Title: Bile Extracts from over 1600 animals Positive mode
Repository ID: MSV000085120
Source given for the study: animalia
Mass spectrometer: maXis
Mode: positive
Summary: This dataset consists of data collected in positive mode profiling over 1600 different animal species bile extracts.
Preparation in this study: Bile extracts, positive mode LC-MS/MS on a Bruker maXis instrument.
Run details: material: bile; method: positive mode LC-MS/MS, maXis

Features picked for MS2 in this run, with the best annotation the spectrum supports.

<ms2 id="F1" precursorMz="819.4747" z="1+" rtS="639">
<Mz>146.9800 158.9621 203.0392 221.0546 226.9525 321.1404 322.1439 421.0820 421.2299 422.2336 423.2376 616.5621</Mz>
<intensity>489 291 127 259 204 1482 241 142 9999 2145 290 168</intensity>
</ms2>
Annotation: The ion is C36H78NaO14P2+. Class: Organic phosphoric acids and derivatives. (p = 0.97)

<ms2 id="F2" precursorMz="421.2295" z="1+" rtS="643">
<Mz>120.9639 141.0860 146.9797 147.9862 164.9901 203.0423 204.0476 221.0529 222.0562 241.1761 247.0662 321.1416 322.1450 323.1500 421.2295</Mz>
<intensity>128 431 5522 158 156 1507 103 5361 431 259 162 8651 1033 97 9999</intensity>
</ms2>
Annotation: The ion is C18H39NaO7P+. Class: Organic phosphoric acids and derivatives. (p = 1.00).
Annotated peaks: 146.9797 = C2H5NaO4P+; 203.0423 = C6H13NaO4P+; 221.0529 = C6H15NaO5P+; 321.1416 = C12H27NaO6P+; 421.2295 = precursor

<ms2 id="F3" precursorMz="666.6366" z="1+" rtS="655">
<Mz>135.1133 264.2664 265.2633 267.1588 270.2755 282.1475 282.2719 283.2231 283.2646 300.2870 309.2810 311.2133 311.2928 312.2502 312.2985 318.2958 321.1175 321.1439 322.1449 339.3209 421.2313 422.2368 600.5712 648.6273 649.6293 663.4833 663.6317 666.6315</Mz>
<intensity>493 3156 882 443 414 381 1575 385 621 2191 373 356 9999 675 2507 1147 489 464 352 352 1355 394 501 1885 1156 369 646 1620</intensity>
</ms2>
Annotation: Ion C42H84NO4+, likely [M+H]+ of C42H83NO4; structure open. (p = 0.77).
Annotated peaks: 264.2664 = C18H34N+; 270.2755 = C17H36NO+; 300.2870 = C18H38NO2+; 311.2928 = C20H39O2+; 312.2502 = C18H34NO3+; 318.2958 = C18H40NO3+; 600.5712 = C40H74NO2+ loss of C2H10O2; 648.6273 = C42H82NO3+ loss of H2O; 666.6315 = precursor

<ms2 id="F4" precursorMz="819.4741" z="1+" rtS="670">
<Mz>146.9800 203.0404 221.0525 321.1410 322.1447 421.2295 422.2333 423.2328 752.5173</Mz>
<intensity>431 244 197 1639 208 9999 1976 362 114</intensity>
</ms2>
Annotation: The ion is C36H78NaO14P2+. Class: Organic phosphoric acids and derivatives. (p = 0.99)

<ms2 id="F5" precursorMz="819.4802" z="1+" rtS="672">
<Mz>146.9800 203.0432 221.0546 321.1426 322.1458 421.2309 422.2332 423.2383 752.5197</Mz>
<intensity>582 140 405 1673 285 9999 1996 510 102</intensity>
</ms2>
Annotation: The ion is C36H78NaO14P2+. Class: Organic phosphoric acids and derivatives. (p = 0.99)

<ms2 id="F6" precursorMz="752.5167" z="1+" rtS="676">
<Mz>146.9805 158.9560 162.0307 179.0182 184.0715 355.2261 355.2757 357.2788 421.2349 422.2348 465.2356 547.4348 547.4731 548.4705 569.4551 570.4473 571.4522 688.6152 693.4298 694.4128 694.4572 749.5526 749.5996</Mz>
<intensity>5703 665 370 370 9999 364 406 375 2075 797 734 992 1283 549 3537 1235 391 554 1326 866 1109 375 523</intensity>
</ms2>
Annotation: The ion is C40H76NNaO8P+. Class: Glycerophospholipids. (p = 0.98).
Annotated peaks: 146.9805 = C2H5NaO4P+; 421.2349 = C20H38O7P+; 465.2356 = C23H39NaO6P+

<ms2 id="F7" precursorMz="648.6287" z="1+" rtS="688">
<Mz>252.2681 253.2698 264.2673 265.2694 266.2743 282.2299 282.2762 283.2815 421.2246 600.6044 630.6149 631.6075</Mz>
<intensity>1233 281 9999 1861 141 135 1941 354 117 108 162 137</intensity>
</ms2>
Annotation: Fragments are those of a ceramide. Mass fits Cer 18:1;O2/24:1, C42H81NO3, as [M+H]+. Double-bond positions are not determined.
Annotated peaks: 252.2681 = C17H34N+; 264.2673 = C18H34N+; 282.2762 = C18H36NO+

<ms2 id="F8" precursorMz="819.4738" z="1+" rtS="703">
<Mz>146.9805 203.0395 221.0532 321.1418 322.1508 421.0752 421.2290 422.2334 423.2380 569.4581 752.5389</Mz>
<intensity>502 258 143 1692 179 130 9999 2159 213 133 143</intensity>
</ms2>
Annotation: The ion is C36H78NaO14P2+. Class: Organic phosphoric acids and derivatives. (p = 0.99)

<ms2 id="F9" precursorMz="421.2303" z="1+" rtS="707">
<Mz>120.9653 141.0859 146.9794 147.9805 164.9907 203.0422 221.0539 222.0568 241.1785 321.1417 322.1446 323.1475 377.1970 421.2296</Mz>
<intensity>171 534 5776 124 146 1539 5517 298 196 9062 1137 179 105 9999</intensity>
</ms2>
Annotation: The ion is C18H39NaO7P+. Class: Organic phosphoric acids and derivatives. (p = 1.00).
Annotated peaks: 146.9794 = C2H5NaO4P+; 203.0422 = C6H13NaO4P+; 321.1417 = C12H27NaO6P+; 421.2296 = precursor

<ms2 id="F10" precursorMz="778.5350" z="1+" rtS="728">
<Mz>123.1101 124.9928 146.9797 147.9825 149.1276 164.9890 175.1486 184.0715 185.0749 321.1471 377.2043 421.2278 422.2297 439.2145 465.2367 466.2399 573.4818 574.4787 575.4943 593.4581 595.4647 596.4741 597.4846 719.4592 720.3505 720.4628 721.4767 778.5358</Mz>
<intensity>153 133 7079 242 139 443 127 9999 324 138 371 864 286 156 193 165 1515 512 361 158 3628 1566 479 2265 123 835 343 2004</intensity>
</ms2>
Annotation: Ion C44H77NO8P+, likely [M+H]+ of C44H76NO8P; structure open. Class: Glycerophospholipids. (p = 0.96).
Annotated peaks: 184.0715 = C5H15NO4P+; 573.4818 = C37H65O4+; 574.4787 = C36H64NO4+; 719.4592 = C41H68O8P+ loss of C3H9N; 778.5358 = precursor

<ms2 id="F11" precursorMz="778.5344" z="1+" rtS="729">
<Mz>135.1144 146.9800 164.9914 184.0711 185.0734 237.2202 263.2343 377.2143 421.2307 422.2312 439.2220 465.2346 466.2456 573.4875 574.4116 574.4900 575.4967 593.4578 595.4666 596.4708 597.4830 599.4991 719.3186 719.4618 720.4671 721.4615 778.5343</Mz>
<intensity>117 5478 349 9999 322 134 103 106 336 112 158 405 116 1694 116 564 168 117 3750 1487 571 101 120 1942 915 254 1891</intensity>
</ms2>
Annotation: [M+H]+ of PC 36:6, C44H76NO8P. (p = 0.97).
Annotated peaks: 184.0711 = C5H15NO4P+; 465.2346 = C25H38O6P+; 573.4875 = C37H65O4+; 719.4618 = C41H68O8P+ loss of C3H9N

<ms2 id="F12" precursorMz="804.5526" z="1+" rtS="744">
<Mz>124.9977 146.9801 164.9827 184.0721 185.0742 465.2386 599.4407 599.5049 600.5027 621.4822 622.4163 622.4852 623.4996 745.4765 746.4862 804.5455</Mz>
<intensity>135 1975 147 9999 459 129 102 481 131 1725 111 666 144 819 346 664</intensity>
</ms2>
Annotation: [M+H]+ of PC 38:7, C46H78NO8P. (p = 0.94).
Annotated peaks: 184.0721 = C5H15NO4P+; 599.5049 = C39H67O4+; 745.4765 = C43H70O8P+ loss of C3H9N; 804.5455 = precursor

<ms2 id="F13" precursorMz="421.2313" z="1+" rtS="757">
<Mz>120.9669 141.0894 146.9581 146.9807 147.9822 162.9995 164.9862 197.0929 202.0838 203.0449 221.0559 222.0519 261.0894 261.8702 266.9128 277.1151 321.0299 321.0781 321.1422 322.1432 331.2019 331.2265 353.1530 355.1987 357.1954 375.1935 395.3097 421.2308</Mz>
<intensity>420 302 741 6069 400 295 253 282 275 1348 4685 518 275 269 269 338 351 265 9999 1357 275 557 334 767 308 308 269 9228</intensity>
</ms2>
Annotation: The ion is C18H39NaO7P+. Class: Organic phosphoric acids and derivatives. (p = 1.00).
Annotated peaks: 120.9669 = C2H2O4P+; 146.9807 = C2H5NaO4P+; 321.1422 = C12H27NaO6P+; 421.2308 = precursor

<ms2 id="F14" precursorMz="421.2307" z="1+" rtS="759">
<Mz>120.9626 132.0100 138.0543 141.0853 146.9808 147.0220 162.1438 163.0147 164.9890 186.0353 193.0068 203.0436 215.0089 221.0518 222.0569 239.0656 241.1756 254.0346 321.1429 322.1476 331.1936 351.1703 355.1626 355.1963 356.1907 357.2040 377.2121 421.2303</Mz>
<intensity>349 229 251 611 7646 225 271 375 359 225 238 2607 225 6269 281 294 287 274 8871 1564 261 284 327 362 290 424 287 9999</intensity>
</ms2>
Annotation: The ion is C18H39NaO7P+. Class: Organic phosphoric acids and derivatives. (p = 1.00).
Annotated peaks: 146.9808 = C2H5NaO4P+; 321.1429 = C12H27NaO6P+; 357.2040 = C15H34O7P+ loss of C3H5Na; 421.2303 = precursor

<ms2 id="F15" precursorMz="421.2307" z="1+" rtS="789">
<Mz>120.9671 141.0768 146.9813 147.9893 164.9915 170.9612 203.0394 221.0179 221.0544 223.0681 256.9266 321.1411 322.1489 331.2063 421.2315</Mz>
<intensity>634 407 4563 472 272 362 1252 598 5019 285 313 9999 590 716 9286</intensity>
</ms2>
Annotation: Ion C18H39NaO7P+, likely [M+Na]+ of C18H39O7P; structure open. Class: Organic phosphoric acids and derivatives. (p = 0.98).
Structure candidates for C18H39O7P [M+Na]+, most likely first: Tri(butoxyethyl)phosphate, CCCCOCCOP(=O)(OCCOCCCC)OCCOCCCC: 0.17; other: 0.83
Annotated peaks: 120.9671 = C2H2O4P+; 146.9813 = C2H5NaO4P+; 321.1411 = C12H27NaO6P+; 421.2315 = precursor

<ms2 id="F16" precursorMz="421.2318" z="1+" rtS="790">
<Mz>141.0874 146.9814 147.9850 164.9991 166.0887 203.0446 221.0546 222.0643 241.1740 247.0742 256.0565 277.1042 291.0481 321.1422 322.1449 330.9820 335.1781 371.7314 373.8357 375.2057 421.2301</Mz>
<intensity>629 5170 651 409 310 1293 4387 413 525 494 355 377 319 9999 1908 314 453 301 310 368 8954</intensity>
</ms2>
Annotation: Ion C18H39NaO7P+, likely [M+Na]+ of C18H39O7P; structure open. Class: Organic phosphoric acids and derivatives. (p = 0.97).
Structure candidates for C18H39O7P [M+Na]+, most likely first: Tri(butoxyethyl)phosphate, CCCCOCCOP(=O)(OCCOCCCC)OCCOCCCC: 0.17; other: 0.83
Annotated peaks: 141.0874 = C6H14NaO2+; 146.9814 = C2H5NaO4P+; 241.1740 = C12H26NaO3+; 321.1422 = C12H27NaO6P+; 421.2301 = precursor

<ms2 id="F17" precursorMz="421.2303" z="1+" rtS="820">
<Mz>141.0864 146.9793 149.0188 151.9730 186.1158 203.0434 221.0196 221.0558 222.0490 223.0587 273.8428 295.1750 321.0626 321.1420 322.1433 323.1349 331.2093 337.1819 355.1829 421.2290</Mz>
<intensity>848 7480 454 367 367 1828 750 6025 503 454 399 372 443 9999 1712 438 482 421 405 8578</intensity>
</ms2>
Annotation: Ion C18H39NaO7P+, likely [M+Na]+ of C18H39O7P; structure open. Class: Organic phosphoric acids and derivatives. (p = 0.98).
Structure candidates for C18H39O7P [M+Na]+, most likely first: Tri(butoxyethyl)phosphate, CCCCOCCOP(=O)(OCCOCCCC)OCCOCCCC: 0.17; other: 0.83
Annotated peaks: 141.0864 = C6H14NaO2+; 146.9793 = C2H5NaO4P+; 321.1420 = C12H27NaO6P+; 355.1829 = C15H32O7P+ loss of C3H7Na; 421.2290 = precursor

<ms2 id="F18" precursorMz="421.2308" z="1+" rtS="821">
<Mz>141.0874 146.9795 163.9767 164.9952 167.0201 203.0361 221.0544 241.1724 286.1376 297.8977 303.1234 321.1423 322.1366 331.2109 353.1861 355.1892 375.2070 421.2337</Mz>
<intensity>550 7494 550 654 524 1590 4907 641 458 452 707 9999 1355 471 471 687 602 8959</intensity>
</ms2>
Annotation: Ion C18H39NaO7P+, likely [M+Na]+ of C18H39O7P; structure open. Class: Organic phosphoric acids and derivatives. (p = 0.96).
Structure candidates for C18H39O7P [M+Na]+, most likely first: Tri(butoxyethyl)phosphate, CCCCOCCOP(=O)(OCCOCCCC)OCCOCCCC: 0.17; other: 0.83
Annotated peaks: 141.0874 = C6H14NaO2+; 146.9795 = C2H5NaO4P+; 321.1423 = C12H27NaO6P+; 421.2337 = precursor
